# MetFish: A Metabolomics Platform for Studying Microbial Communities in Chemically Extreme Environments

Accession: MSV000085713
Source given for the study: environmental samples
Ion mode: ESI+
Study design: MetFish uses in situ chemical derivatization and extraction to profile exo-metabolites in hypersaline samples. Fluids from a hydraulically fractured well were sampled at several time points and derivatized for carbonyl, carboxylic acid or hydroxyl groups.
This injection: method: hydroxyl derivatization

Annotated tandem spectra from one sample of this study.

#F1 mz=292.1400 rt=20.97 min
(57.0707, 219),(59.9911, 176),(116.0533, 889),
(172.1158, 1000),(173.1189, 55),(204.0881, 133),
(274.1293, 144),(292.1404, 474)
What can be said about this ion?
Composition C13H26NO2S2+; not identified further. (p = 1.00).
Peak assignments: 57.0707 = C4H9+; 59.9911 = CH2NS+; 116.0533 = C5H10NS+; 172.1158 = C9H18NS+; 204.0881 = C9H18NS2+; 292.1404 = C13H26NO2S2+ (precursor)

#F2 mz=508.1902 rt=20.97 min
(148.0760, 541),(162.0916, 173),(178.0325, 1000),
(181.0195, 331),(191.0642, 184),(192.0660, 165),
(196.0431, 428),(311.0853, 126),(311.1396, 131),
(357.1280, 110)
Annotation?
Unassigned.

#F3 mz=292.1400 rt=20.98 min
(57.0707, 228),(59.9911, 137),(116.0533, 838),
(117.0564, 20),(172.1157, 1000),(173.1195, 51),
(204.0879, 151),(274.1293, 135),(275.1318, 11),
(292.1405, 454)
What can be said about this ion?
Composition C13H26NO2S2+; not identified further. (p = 1.00).
Peak assignments: 57.0707 = C4H9+; 59.9911 = CH2NS+; 116.0533 = C5H10NS+; 172.1157 = C9H18NS+; 204.0879 = C9H18NS2+; 292.1405 = C13H26NO2S2+ (precursor)

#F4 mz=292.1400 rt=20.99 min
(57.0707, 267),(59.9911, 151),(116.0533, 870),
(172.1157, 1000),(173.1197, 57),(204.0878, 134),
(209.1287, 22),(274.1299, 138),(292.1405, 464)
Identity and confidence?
Composition C13H26NO2S2+; not identified further. (p = 1.00).
Peak assignments: 57.0707 = C4H9+; 59.9911 = CH2NS+; 116.0533 = C5H10NS+; 172.1157 = C9H18NS+; 204.0878 = C9H18NS2+; 274.1299 = C13H24NOS2+; 292.1405 = C13H26NO2S2+ (precursor)

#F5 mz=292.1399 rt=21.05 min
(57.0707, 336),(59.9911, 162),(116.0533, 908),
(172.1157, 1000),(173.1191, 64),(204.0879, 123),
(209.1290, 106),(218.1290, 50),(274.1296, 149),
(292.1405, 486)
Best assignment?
Composition C13H26NO2S2+; not identified further. (p = 1.00).
Peak assignments: 57.0707 = C4H9+; 59.9911 = CH2NS+; 116.0533 = C5H10NS+; 172.1157 = C9H18NS+; 204.0879 = C9H18NS2+; 292.1405 = C13H26NO2S2+ (precursor)

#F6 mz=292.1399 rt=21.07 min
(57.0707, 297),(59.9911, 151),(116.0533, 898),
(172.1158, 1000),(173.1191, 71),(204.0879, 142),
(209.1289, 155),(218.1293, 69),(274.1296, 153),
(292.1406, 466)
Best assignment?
Composition C13H26NO2S2+; not identified further. (p = 1.00).
Peak assignments: 57.0707 = C4H9+; 59.9911 = CH2NS+; 116.0533 = C5H10NS+; 172.1158 = C9H18NS+; 204.0879 = C9H18NS2+; 292.1406 = C13H26NO2S2+ (precursor)

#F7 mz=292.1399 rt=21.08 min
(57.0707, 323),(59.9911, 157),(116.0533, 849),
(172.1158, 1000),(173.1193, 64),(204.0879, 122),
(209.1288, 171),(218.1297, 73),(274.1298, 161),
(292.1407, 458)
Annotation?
Composition C13H26NO2S2+; not identified further. (p = 1.00).
Peak assignments: 57.0707 = C4H9+; 59.9911 = CH2NS+; 116.0533 = C5H10NS+; 172.1158 = C9H18NS+; 204.0879 = C9H18NS2+; 292.1407 = C13H26NO2S2+ (precursor)

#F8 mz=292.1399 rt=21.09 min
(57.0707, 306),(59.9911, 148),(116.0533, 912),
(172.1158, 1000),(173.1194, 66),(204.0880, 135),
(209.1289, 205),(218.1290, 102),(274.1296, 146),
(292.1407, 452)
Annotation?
Composition C13H26NO2S2+; not identified further. (p = 1.00).
Peak assignments: 57.0707 = C4H9+; 59.9911 = CH2NS+; 116.0533 = C5H10NS+; 172.1158 = C9H18NS+; 204.0880 = C9H18NS2+; 292.1407 = C13H26NO2S2+ (precursor)

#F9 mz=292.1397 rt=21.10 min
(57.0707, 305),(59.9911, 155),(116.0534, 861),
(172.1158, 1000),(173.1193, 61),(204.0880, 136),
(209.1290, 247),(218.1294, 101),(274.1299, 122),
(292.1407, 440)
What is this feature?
Composition C13H26NO2S2+; not identified further. (p = 1.00).
Peak assignments: 57.0707 = C4H9+; 59.9911 = CH2NS+; 116.0534 = C5H10NS+; 172.1158 = C9H18NS+; 204.0880 = C9H18NS2+; 274.1299 = C13H24NOS2+; 292.1407 = C13H26NO2S2+ (precursor)

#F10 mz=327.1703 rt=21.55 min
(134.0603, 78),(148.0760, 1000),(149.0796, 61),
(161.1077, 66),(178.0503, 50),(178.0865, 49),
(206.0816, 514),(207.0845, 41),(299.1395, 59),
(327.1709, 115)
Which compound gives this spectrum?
Likely formula C19H22N2O3 ([M+H]+, ion C19H23N2O3+). Class: Benzene and substituted derivatives. (p = 0.99).
Peak assignments: 134.0603 = C8H8NO+; 148.0760 = C9H10NO+; 161.1077 = C10H13N2+; 178.0503 = C9H8NO3+; 178.0865 = C10H12NO2+; 206.0816 = C11H12NO3+; 299.1395 = C17H19N2O3+; 327.1709 = C19H23N2O3+ (precursor)

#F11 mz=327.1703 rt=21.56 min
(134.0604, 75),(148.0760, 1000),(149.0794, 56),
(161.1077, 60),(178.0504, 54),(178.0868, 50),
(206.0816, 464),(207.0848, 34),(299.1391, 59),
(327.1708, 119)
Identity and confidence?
Likely formula C19H22N2O3 ([M+H]+, ion C19H23N2O3+). Class: Benzene and substituted derivatives. (p = 0.99).
Peak assignments: 134.0604 = C8H8NO+; 148.0760 = C9H10NO+; 161.1077 = C10H13N2+; 178.0504 = C9H8NO3+; 178.0868 = C10H12NO2+; 206.0816 = C11H12NO3+; 327.1708 = C19H23N2O3+ (precursor)

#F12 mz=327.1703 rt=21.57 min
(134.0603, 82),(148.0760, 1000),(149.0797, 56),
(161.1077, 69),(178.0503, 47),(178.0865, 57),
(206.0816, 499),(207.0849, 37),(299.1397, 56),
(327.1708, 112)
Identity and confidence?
Likely formula C19H22N2O3 ([M+H]+, ion C19H23N2O3+). Class: Benzene and substituted derivatives. (p = 0.99).
Peak assignments: 134.0603 = C8H8NO+; 148.0760 = C9H10NO+; 161.1077 = C10H13N2+; 178.0503 = C9H8NO3+; 178.0865 = C10H12NO2+; 206.0816 = C11H12NO3+; 299.1397 = C17H19N2O3+; 327.1708 = C19H23N2O3+ (precursor)
